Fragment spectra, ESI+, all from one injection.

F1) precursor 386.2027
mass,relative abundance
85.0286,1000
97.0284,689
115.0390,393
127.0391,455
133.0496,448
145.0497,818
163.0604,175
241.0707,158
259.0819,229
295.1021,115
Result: Likely formula C15H28O10 ([M+NH4]+, ion C15H32NO10+). It comes off at 1.0 min.
Assigned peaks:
  85.0286 = C4H5O2+
  97.0284 = C5H5O2+
  115.0390 = C5H7O3+
  127.0391 = C6H7O3+
  133.0496 = C5H9O4+
  145.0497 = C6H9O4+
  163.0604 = C6H11O5+
Possible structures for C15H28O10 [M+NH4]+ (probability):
  CCCCOC1OC(COC2OCC(O)C(O)C2O)C(O)C(O)C1O (in silico) 7%
  CCC(C)OC1OC(COC2OCC(O)C(O)C2O)C(O)C(O)C1O (in silico) 5%
  CC(C)COC1OC(COC2OCC(O)C(O)C2O)C(O)C(O)C1O (in silico) 4%
  something else 84%

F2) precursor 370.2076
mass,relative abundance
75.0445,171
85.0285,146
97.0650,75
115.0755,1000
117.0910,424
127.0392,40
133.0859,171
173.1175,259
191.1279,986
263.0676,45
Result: Likely formula C15H28O9 ([M+NH4]+, ion C15H32NO9+). It comes off at 1.5 min.
Assigned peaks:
  75.0445 = C3H7O2+
  85.0285 = C4H5O2+
  97.0650 = C6H9O+
  115.0755 = C6H11O2+
  117.0910 = C6H13O2+
  127.0392 = C6H7O3+
  133.0859 = C6H13O3+
  173.1175 = C9H17O3+
  191.1279 = C9H19O4+

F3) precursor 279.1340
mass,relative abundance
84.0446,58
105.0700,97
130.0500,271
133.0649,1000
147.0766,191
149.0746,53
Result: Likely formula C14H18N2O4 ([M+H]+, ion C14H19N2O4+). Likely class: Carboxylic acids and derivatives. It comes off at 1.5 min.
Assigned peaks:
  84.0446 = C4H6NO+
  105.0700 = C8H9+
  130.0500 = C5H8NO3+
  133.0649 = C9H9O+
  147.0766 = C5H11N2O3+
Possible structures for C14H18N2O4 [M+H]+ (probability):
  NC(=O)CCC(NCC=Cc1ccc(O)cc1)C(=O)O (in silico) 8%
  NC(CCC(=O)NC1CCOc2ccccc21)C(=O)O (in silico) 5%
  something else 87%

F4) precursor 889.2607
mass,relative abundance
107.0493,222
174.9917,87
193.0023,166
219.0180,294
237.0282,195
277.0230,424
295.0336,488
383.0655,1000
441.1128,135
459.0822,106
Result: Unassigned. It comes off at 1.5 min.

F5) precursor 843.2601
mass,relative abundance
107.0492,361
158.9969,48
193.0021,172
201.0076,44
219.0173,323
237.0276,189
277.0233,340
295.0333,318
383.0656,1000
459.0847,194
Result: Unknown. It comes off at 1.6 min.

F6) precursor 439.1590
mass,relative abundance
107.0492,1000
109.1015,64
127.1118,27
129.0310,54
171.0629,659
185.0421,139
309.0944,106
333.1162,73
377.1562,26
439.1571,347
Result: Likely formula C19H28O10 ([M+Na]+, ion C19H28NaO10+). Likely class: Organooxygen compounds. It comes off at 1.9 min.
Assigned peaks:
  107.0492 = C7H7O+
  109.1015 = C8H13+
  129.0310 = C7H6NaO+
  171.0629 = C6H12NaO4+
  185.0421 = C6H10NaO5+
  309.0944 = C13H18NaO7+
  333.1162 = C12H22NaO9+
  439.1571 = C19H28NaO10+ (precursor)
Possible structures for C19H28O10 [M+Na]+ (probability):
  CCC(C)(O)C(O)C(=O)OCc1ccc(OC2OC(CO)C(O)C(O)C2O)cc1 30%
  CCC(O)(C(=O)OCc1ccc(OC2OC(CO)C(O)C(O)C2O)cc1)C(C)O (in silico) 3%
  something else 67%

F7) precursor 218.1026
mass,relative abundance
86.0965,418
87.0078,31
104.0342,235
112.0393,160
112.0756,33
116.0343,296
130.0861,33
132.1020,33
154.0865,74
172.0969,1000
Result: Likely formula C9H15NO5 ([M+H]+, ion C9H16NO5+). Likely class: Carboxylic acids and derivatives. It comes off at 1.9 min.
Assigned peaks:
  86.0965 = C5H12N+
  104.0342 = C3H6NO3+
  112.0393 = C5H6NO2+
  116.0343 = C4H6NO3+
  154.0865 = C8H12NO2+ (CH2O2 + H2O lost)
  172.0969 = C8H14NO3+ (CH2O2 lost)
Possible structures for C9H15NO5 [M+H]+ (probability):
  2-[(2-carboxyacetyl)amino]-4-methylpentanoic acid, CC(C)CC(NC(=O)CC(=O)O)C(=O)O (in silico) 20%
  something else 80%

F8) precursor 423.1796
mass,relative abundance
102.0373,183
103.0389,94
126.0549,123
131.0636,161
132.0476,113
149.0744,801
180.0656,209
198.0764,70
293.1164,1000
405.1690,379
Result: Likely formula C17H30N2O8S ([M+H]+, ion C17H31N2O8S+). It comes off at 2.0 min.
Assigned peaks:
  102.0373 = C4H8NS+
  103.0389 = C4H7O3+
  126.0549 = C6H8NO2+
  131.0636 = C5H11N2S+
  132.0476 = C5H10NOS+
  149.0744 = C5H13N2OS+
  180.0656 = C9H10NO3+
  198.0764 = C9H12NO4+
  293.1164 = C11H21N2O5S+
  405.1690 = C17H29N2O7S+ (H2O lost)
Possible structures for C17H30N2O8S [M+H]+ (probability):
  CC(C)(CO)C(O)C(=O)NCCC(=O)NCCSC(=O)CC(O)CCC(=O)O 11%
  CC(O)(CC(=O)O)CC(=O)SCCNC(=O)CCNC(=O)C(O)C(C)(C)CO (in silico) 5%
  something else 84%

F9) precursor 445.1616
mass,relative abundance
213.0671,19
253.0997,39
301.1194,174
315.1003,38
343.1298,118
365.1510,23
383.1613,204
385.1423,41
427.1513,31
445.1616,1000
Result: Likely formula C17H30N2O8S ([M+Na]+, ion C17H30N2NaO8S+). This ion alone may not settle the call. It comes off at 2.0 min.
Assigned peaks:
  253.0997 = C12H17N2O2S+
  343.1298 = C13H24N2NaO5S+
  365.1510 = C16H26N2NaO4S+ (CH4O4 lost)
  383.1613 = C16H28N2NaO5S+ (CH2O3 lost)
  427.1513 = C17H28N2NaO7S+ (H2O lost)
  445.1616 = C17H30N2NaO8S+ (precursor)

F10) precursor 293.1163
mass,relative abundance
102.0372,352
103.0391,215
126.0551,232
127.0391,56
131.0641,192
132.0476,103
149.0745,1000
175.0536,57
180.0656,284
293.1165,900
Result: The ion is C11H21N2O5S+. It comes off at 2.0 min.
Assigned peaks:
  102.0372 = C4H8NS+
  103.0391 = C4H7O3+
  126.0551 = C6H8NO2+
  127.0391 = C6H7O3+
  131.0641 = C5H11N2S+
  132.0476 = C5H10NOS+
  149.0745 = C5H13N2OS+
  175.0536 = C6H11N2O2S+
  180.0656 = C9H10NO3+
  293.1165 = C11H21N2O5S+ (precursor)

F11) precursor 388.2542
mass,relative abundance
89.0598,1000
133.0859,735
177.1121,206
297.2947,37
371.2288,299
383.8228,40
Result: C16H34O9, seen as [M+NH4]+; assigned to Octaethylene glycol, OCCOCCOCCOCCOCCOCCOCCOCCO. Likely class: Organooxygen compounds. It comes off at 2.0 min.
Assigned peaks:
  89.0598 = C4H9O2+ from *CCOCCO
  133.0859 = C6H13O3+ from *CCOCCOCCO
  177.1121 = C8H17O4+ from *CCOCCOCCOCCO
  371.2288 = C16H35O9+ (NH3 lost)
Possible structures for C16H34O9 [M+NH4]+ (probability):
  Octaethylene glycol, OCCOCCOCCOCCOCCOCCOCCOCCO 91%
  something else 9%

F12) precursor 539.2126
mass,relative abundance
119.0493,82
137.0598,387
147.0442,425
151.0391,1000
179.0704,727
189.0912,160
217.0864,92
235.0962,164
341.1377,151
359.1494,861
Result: Likely formula C26H34O12 ([M+H]+, ion C26H35O12+). Likely class: Lignan glycosides. It comes off at 2.0 min.
Assigned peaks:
  119.0493 = C8H7O+
  137.0598 = C8H9O2+
  147.0442 = C9H7O2+
  151.0391 = C8H7O3+
  179.0704 = C10H11O3+
  189.0912 = C12H13O2+
  217.0864 = C13H13O3+
  235.0962 = C13H15O4+
  341.1377 = C20H21O5+
  359.1494 = C20H23O6+

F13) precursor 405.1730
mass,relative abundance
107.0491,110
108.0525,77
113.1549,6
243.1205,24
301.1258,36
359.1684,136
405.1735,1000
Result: Likely formula C16H30O10 ([M+Na]+, ion C16H30NaO10+). Likely class: Fatty Acyls. This ion alone may not settle the call. It comes off at 2.1 min.
Assigned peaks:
  107.0491 = C7H7O+
  243.1205 = C10H20NaO5+
  301.1258 = C12H22NaO7+
  359.1684 = C15H28NaO8+ (CH2O2 lost)
  405.1735 = C16H30NaO10+ (precursor)

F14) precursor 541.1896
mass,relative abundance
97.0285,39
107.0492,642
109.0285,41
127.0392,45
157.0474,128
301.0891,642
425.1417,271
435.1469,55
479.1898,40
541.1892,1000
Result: Likely formula C23H34O13 ([M+Na]+, ion C23H34NaO13+). It comes off at 2.1 min.
Assigned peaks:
  97.0285 = C5H5O2+
  107.0492 = C7H7O+
  109.0285 = C6H5O2+
  127.0392 = C6H7O3+
  157.0474 = C5H10NaO4+
  301.0891 = C11H18NaO8+
  425.1417 = C18H26NaO10+
  435.1469 = C16H28NaO12+
  479.1898 = C22H32NaO10+ (CH2O3 lost)
  541.1892 = C23H34NaO13+ (precursor)

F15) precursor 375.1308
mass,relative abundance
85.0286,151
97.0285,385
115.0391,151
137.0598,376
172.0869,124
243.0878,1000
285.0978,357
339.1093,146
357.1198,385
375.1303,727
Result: Likely formula C17H18N4O6 ([M+H]+, ion C17H19N4O6+). Likely class: Pteridines and derivatives. It comes off at 2.1 min.
Assigned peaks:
  85.0286 = C4H5O2+
  97.0285 = C5H5O2+
  115.0391 = C5H7O3+
  137.0598 = C8H9O2+
  172.0869 = C10H10N3+
  243.0878 = C12H11N4O2+
  285.0978 = C14H13N4O3+ (C3H6O3 lost)
  339.1093 = C17H15N4O4+ (2 H2O lost)
  357.1198 = C17H17N4O5+ (H2O lost)
  375.1303 = C17H19N4O6+ (precursor)
Possible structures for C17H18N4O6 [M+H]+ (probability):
  Cc1cc2nc3c(=O)[nH]c(=O)nc-3n(CC(O)C(O)C(=O)CO)c2cc1C 30%
  Cc1cc2nc3c(=O)[nH]c(=O)nc-3n(CC3OC(O)C(O)C3O)c2cc1C 12%
  something else 58%

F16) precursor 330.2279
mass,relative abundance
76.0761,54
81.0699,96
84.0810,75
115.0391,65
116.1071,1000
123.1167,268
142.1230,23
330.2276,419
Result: Likely formula C17H31NO5 ([M+H]+, ion C17H32NO5+). Likely class: Fatty Acyls. It comes off at 2.1 min.
Assigned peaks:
  76.0761 = C3H10NO+
  81.0699 = C6H9+
  84.0810 = C5H10N+
  115.0391 = C5H7O3+
  116.1071 = C6H14NO+
  123.1167 = C9H15+
  330.2276 = C17H32NO5+ (precursor)
Possible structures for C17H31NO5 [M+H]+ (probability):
  COCCN1C(C)(C)CC(OC(=O)CCCC(=O)O)CC1(C)C (in silico) 9%
  COCCN1C(C)(C)CC(OC(=O)CCC(=O)OC)CC1(C)C (in silico) 6%
  something else 85%

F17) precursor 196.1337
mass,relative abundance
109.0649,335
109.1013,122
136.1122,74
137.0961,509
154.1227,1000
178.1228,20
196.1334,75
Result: The ion is C11H18NO2+. It comes off at 2.4 min.
Assigned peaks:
  109.0649 = C7H9O+ (C4H9NO lost)
  109.1013 = C8H13+ (C3H5NO2 lost)
  136.1122 = C9H14N+ (C2H4O2 lost)
  137.0961 = C9H13O+ (C2H5NO lost)
  154.1227 = C9H16NO+ (C2H2O lost)
  196.1334 = C11H18NO2+ (precursor)

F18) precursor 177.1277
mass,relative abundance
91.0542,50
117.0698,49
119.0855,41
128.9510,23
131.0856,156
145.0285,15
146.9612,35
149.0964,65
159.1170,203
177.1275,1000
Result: The ion is C12H17O+. It comes off at 2.4 min.
Assigned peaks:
  91.0542 = C7H7+ (C5H10O lost)
  117.0698 = C9H9+ (C3H8O lost)
  119.0855 = C9H11+ (C3H6O lost)
  131.0856 = C10H11+ (C2H6O lost)
  149.0964 = C10H13O+ (C2H4 lost)
  159.1170 = C12H15+ (H2O lost)
  177.1275 = C12H17O+ (precursor)

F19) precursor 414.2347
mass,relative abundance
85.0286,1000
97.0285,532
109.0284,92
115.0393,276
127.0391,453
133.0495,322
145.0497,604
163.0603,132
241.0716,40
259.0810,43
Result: Likely formula C17H32O10 ([M+NH4]+, ion C17H36NO10+). Likely class: Fatty Acyls. It comes off at 2.5 min.
Assigned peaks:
  85.0286 = C4H5O2+
  97.0285 = C5H5O2+
  109.0284 = C6H5O2+
  115.0393 = C5H7O3+
  127.0391 = C6H7O3+
  133.0495 = C5H9O4+
  145.0497 = C6H9O4+
  163.0603 = C6H11O5+
Possible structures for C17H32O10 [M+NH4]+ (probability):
  hexyl 6-O-pentopyranosylhexopyranoside, CCCCCCOC1OC(COC2OCC(O)C(O)C2O)C(O)C(O)C1O 42%
  1-Hexanol arabinosylglucoside, CCCCCCOC1OC(COC2OC(CO)C(O)C2O)C(O)C(O)C1O 9%
  something else 49%

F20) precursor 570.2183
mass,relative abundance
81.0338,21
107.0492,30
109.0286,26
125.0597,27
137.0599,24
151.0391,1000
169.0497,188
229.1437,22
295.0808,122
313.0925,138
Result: Likely formula C26H32O13 ([M+NH4]+, ion C26H36NO13+). Likely class: Tannins. It comes off at 2.7 min.
Assigned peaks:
  151.0391 = C8H7O3+
  169.0497 = C8H9O4+
  295.0808 = C14H15O7+
  313.0925 = C14H17O8+

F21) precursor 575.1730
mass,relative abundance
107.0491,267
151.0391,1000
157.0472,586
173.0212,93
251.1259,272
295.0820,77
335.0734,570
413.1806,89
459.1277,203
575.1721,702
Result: Likely formula C26H32O13 ([M+Na]+, ion C26H32NaO13+). Likely class: Tannins. It comes off at 2.7 min.
Assigned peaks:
  107.0491 = C7H7O+
  151.0391 = C8H7O3+
  157.0472 = C5H10NaO4+
  173.0212 = C8H6NaO3+
  251.1259 = C12H20NaO4+
  295.0820 = C14H15O7+
  335.0734 = C14H16NaO8+
  575.1721 = C26H32NaO13+ (precursor)

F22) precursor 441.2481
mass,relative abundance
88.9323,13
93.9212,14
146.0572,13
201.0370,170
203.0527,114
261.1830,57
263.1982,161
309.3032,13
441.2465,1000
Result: Likely formula C21H38O8 ([M+Na]+, ion C21H38NaO8+). It comes off at 2.8 min.
Assigned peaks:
  201.0370 = C6H10NaO6+
  203.0527 = C6H12NaO6+
  261.1830 = C15H26NaO2+
  263.1982 = C15H28NaO2+
  441.2465 = C21H38NaO8+ (precursor)

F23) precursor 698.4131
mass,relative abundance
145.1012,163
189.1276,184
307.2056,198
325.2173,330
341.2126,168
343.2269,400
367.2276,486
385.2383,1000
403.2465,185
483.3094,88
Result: Likely formula C36H56O12 ([M+NH4]+, ion C36H60NO12+). Likely class: Steroids and steroid derivatives. It comes off at 3.1 min.
Assigned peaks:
  145.1012 = C11H13+
  189.1276 = C13H17O+
  307.2056 = C22H27O+
  325.2173 = C22H29O2+
  341.2126 = C22H29O3+
  343.2269 = C22H31O3+
  367.2276 = C24H31O3+
  385.2383 = C24H33O4+
  403.2465 = C24H35O5+
Possible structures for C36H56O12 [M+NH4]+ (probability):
  CC(C)(O)C=CC(O)C(C)(O)C1C(O)CC2(C)C3CC=C4C(CC(OC5OC(CO)C(O)C(O)C5O)C(=O)C4(C)C)C3(C)C(=O)CC12C (in silico) 11%
  CC1(C)C(=O)C(OC2OC(CO)C(O)C(O)C2O)CC2C1=CCC1C2(C)C(=O)CC2(C)C(C3(C)OC(C(C)(C)O)CC3O)C(O)CC12C 6%
  CC(=CC1CC(C)(O)C2C(CC3(C)C4C(O)C=C5C(CC(OC6OC(CO)C(O)C(O)C6O)C(O)C5(C)C)C4(C)C(=O)CC23C)O1)CO 4%
  something else 79%

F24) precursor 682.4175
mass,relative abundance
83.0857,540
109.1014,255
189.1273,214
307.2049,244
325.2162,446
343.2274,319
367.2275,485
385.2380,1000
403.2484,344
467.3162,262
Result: Likely formula C36H56O11 ([M+NH4]+, ion C36H60NO11+). Likely class: Steroids and steroid derivatives. It comes off at 3.2 min.
Assigned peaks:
  83.0857 = C6H11+
  109.1014 = C8H13+
  189.1273 = C13H17O+
  307.2049 = C22H27O+
  325.2162 = C22H29O2+
  343.2274 = C22H31O3+
  367.2275 = C24H31O3+
  385.2380 = C24H33O4+
  403.2484 = C24H35O5+

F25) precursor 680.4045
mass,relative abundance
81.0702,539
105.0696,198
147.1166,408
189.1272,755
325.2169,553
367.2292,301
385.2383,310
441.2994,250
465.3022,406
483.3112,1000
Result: The ion is C36H58NO11+. Likely class: Steroids and steroid derivatives. It comes off at 3.2 min.
Assigned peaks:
  81.0702 = C6H9+
  105.0696 = C8H9+
  147.1166 = C11H15+
  189.1272 = C13H17O+
  325.2169 = C22H29O2+
  367.2292 = C27H29N+•
  385.2383 = C24H33O4+
  441.2994 = C28H41O4+
  483.3112 = C30H43O5+

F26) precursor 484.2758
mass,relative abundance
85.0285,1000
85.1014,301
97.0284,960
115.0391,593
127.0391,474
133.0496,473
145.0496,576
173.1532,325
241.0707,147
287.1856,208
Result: Likely formula C21H38O11 ([M+NH4]+, ion C21H42NO11+). Likely class: Fatty Acyls. It comes off at 3.3 min.
Assigned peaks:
  85.0285 = C4H5O2+
  85.1014 = C6H13+
  97.0284 = C5H5O2+
  115.0391 = C5H7O3+
  127.0391 = C6H7O3+
  133.0496 = C5H9O4+
  145.0496 = C6H9O4+
  173.1532 = C10H21O2+
  241.0707 = C11H13O6+
  287.1856 = C15H27O5+

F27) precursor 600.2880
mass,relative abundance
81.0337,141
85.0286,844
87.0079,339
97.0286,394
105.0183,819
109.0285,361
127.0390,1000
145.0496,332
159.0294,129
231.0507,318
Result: Likely formula C25H42O15 ([M+NH4]+, ion C25H46NO15+). It comes off at 3.3 min.
Assigned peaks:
  81.0337 = C5H5O+
  85.0286 = C4H5O2+
  87.0079 = C3H3O3+
  97.0286 = C5H5O2+
  105.0183 = C3H5O4+
  109.0285 = C6H5O2+
  127.0390 = C6H7O3+
  145.0496 = C6H9O4+
  159.0294 = C6H7O5+
  231.0507 = C9H11O7+

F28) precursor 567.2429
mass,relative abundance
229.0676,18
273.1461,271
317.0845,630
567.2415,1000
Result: Likely formula C26H40O12 ([M+Na]+, ion C26H40NaO12+). It comes off at 3.3 min.
Assigned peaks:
  273.1461 = C15H22NaO3+
  317.0845 = C11H18NaO9+
  567.2415 = C26H40NaO12+ (precursor)

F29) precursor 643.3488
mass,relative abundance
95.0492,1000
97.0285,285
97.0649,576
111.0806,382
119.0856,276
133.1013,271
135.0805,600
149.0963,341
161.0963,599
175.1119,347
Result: The ion is C36H51O10+. Likely class: Steroids and steroid derivatives. It comes off at 3.5 min.
Assigned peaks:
  95.0492 = C6H7O+
  97.0285 = C5H5O2+
  97.0649 = C6H9O+
  111.0806 = C7H11O+
  119.0856 = C9H11+
  133.1013 = C10H13+
  135.0805 = C9H11O+
  149.0963 = C10H13O+
  161.0963 = C11H13O+
  175.1119 = C12H15O+

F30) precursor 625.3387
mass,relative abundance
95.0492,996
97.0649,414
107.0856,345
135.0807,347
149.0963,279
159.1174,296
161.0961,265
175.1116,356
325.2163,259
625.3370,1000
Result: The ion is C36H49O9+. It comes off at 3.5 min.
Assigned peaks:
  95.0492 = C6H7O+
  97.0649 = C6H9O+
  107.0856 = C8H11+
  135.0807 = C9H11O+
  149.0963 = C10H13O+
  159.1174 = C12H15+
  161.0961 = C11H13O+
  175.1116 = C12H15O+
  325.2163 = C22H29O2+
  625.3370 = C36H49O9+ (precursor)

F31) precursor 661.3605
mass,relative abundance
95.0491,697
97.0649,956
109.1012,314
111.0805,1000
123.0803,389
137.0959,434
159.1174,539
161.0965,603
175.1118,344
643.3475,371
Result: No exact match. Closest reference: 3-Epi-Isocucurbitacin D, CC(C)(O)C=CC(=O)C(C)(O)C1C(O)CC2(C)C3CC=C4C(CC(=O)C(O)C4(C)C)C3(C)C(=O)CC12C ([M+H-H2O]+ 499.3054), shifted by +162.0528 (+C6H10O5). That gives C36H53O11+. Probably a hexose added (glycoside); the site is not known. The link is tentative. It comes off at 3.5 min.
Assigned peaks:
  95.0491 = C6H7O+
  97.0649 = C6H9O+
  109.1012 = C8H13+
  111.0805 = C7H11O+
  123.0803 = C8H11O+
  137.0959 = C9H13O+
  159.1174 = C12H15+
  161.0965 = C11H13O+
  175.1118 = C12H15O+
  643.3475 = C36H51O10+ (H2O lost)

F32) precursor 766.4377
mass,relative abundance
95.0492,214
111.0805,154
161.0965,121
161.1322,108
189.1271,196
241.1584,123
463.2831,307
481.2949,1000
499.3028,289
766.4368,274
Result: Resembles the [M+NH4]+ spectrum of Cucurbitacin B 2-O-beta-D-glucoside (CC(=O)OC(C)(C)C=CC(=O)C(C)(O)C1C(O)CC2(C)C3CC=C4C(CC(OC5OC(CO)C(O)C(O)C5O)C(=O)C4(C)C)C3(C)C(=O)CC12C, m/z 738.4059); the precursor differs by +C2H4. Ion C40H64NO13+, neutral C40H60O13. The link is tentative. It comes off at 3.7 min.
Assigned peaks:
  95.0492 = C6H7O+
  111.0805 = C7H11O+
  161.0965 = C11H13O+
  161.1322 = C12H17+
  189.1271 = C13H17O+
  241.1584 = C17H21O+
  481.2949 = C30H41O5+
  766.4368 = C40H64NO13+ (precursor)

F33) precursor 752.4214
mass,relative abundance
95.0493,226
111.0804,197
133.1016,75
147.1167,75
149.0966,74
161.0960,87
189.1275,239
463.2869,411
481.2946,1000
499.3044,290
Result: Level 3: related to the [M+NH4]+ ion of Cucurbitacin B 2-O-beta-D-glucoside, CC(=O)OC(C)(C)C=CC(=O)C(C)(O)C1C(O)CC2(C)C3CC=C4C(CC(OC5OC(CO)C(O)C(O)C5O)C(=O)C4(C)C)C3(C)C(=O)CC12C, with +CH2 (+14.0157 Da). Formula C39H58O13, [M+NH4]+. Treat the relationship as a lead only. It comes off at 3.7 min.
Assigned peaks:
  95.0493 = C6H7O+
  111.0804 = C7H11O+
  133.1016 = C10H13+
  147.1167 = C11H15+
  149.0966 = C10H13O+
  161.0960 = C11H13O+
  189.1275 = C13H17O+
  481.2946 = C30H41O5+
  499.3044 = C30H43O6+

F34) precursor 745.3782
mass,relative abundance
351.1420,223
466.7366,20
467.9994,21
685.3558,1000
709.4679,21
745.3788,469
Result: The ion is C38H58NaO13+. It comes off at 3.8 min.
Assigned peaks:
  351.1420 = C16H24NaO7+
  685.3558 = C36H54NaO11+ (C2H4O2 lost)
  745.3788 = C38H58NaO13+ (precursor)
Possible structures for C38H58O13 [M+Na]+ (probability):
  Arvenin II, CC(=O)OC(C)(C)CCC(=O)C(C)(O)C1C(O)CC2(C)C3CC=C4C(CC(OC5OC(CO)C(O)C(O)C5O)C(=O)C4(C)C)C3(C)C(=O)CC12C 31%
  CC(=O)OC1CC2(C)C3CC=C4C(CC(OC5OC(CO)C(O)C(O)C5O)C(=O)C4(C)C)C3(C)C(=O)CC2(C)C1C(C)(O)C(=O)CCC(C)(C)O (in silico) 3%
  CC(=O)OC(C)(C)CCC(=O)C(C)(O)C1C(OC2OC(CO)C(O)C(O)C2O)CC2(C)C3CC=C4C(CC(O)C(=O)C4(C)C)C3(C)C(=O)CC12C (in silico) 3%
  something else 63%

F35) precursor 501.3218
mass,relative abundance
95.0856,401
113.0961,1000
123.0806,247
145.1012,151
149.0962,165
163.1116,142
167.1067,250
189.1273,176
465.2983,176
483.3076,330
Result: The ion is C30H45O6+. Likely class: Steroids and steroid derivatives. It comes off at 3.8 min.
Assigned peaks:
  95.0856 = C7H11+
  113.0961 = C7H13O+
  123.0806 = C8H11O+
  145.1012 = C11H13+
  149.0962 = C10H13O+
  163.1116 = C11H15O+
  167.1067 = C10H15O2+
  189.1273 = C13H17O+
  465.2983 = C30H41O4+ (2 H2O lost)
Possible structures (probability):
  Cucurbitacin R, CC(C)(O)CCC(=O)C(C)(O)C1C(O)CC2(C)C3CC=C4C(CC(O)C(=O)C4(C)C)C3(C)C(=O)CC12C as [M+H-H2O]+ 19%
  CC1(C)CCC(=O)C(C)(C2C(O)CC3(C)C4CC=C5C(CC(=O)C(O)C5(C)C)C4(C)C(=O)CC23C)O1 as [M+H]+ 4%
  C=C(C)CCC(=O)C(C)(O)C1C(O)CC2(C)C3CC=C4C(CC(O)C(=O)C4(C)C)C3(C)C(=O)CC12C as [M+H]+ (in silico) 3%
  something else 74%

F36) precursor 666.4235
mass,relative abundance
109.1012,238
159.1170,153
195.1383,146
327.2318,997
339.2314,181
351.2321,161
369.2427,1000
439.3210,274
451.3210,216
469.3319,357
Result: Likely formula C36H56O10 ([M+NH4]+, ion C36H60NO10+). It comes off at 3.8 min.
Assigned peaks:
  109.1012 = C8H13+
  159.1170 = C12H15+
  195.1383 = C12H19O2+
  327.2318 = C22H31O2+
  339.2314 = C23H31O2+
  351.2321 = C24H31O2+
  369.2427 = C24H33O3+
  439.3210 = C29H43O3+
  469.3319 = C30H45O4+

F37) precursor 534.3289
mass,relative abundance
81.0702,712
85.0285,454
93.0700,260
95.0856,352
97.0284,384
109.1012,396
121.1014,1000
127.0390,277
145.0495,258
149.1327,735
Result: Likely formula C26H44O10 ([M+NH4]+, ion C26H48NO10+). Likely class: Prenol lipids. It comes off at 4.2 min.
Assigned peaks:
  81.0702 = C6H9+
  85.0285 = C4H5O2+
  93.0700 = C7H9+
  95.0856 = C7H11+
  97.0284 = C5H5O2+
  109.1012 = C8H13+
  121.1014 = C9H13+
  127.0390 = C6H7O3+
  145.0495 = C6H9O4+
  149.1327 = C11H17+
Possible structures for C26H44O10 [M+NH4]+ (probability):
  CC1CCC(C(C)(C)OC2OC(COC3OCC(O)C(O)C3O)C(O)C(O)C2O)CC2=C1CCC2C 8%
  C=CC(C)(CCC=C(C)CCC=C(C)C)OC1OC(COC2OCC(O)C(O)C2O)C(O)C(O)C1O (in silico) 4%
  something else 88%

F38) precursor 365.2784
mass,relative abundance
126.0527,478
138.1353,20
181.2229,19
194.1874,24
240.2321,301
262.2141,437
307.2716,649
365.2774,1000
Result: [M+Na]+ of C19H38N2O3: Lauramidopropyl betaine, CCCCCCCCCCCC(=O)NCCC[N+](C)(C)CC(=O)[O-], or an isomer much like it. Likely class: Carboxylic acids and derivatives. It comes off at 4.2 min.
Assigned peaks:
  126.0527 = C4H9NNaO2+
  240.2321 = C15H30NO+
  262.2141 = C15H29NNaO+
  307.2716 = C17H36N2NaO+ (C2H2O2 lost)
  365.2774 = C19H38N2NaO3+ (precursor)
Possible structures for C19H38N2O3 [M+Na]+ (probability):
  Lauramidopropyl betaine, CCCCCCCCCCCC(=O)NCCC[N+](C)(C)CC(=O)[O-] 94%
  something else 6%

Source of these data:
Sample origin: Cucumis melo
Mass spectrometer: Q Exactive
Treatment: Pseudomonas 1606 and 3610 together
Material: root
Data set: bacterized plants
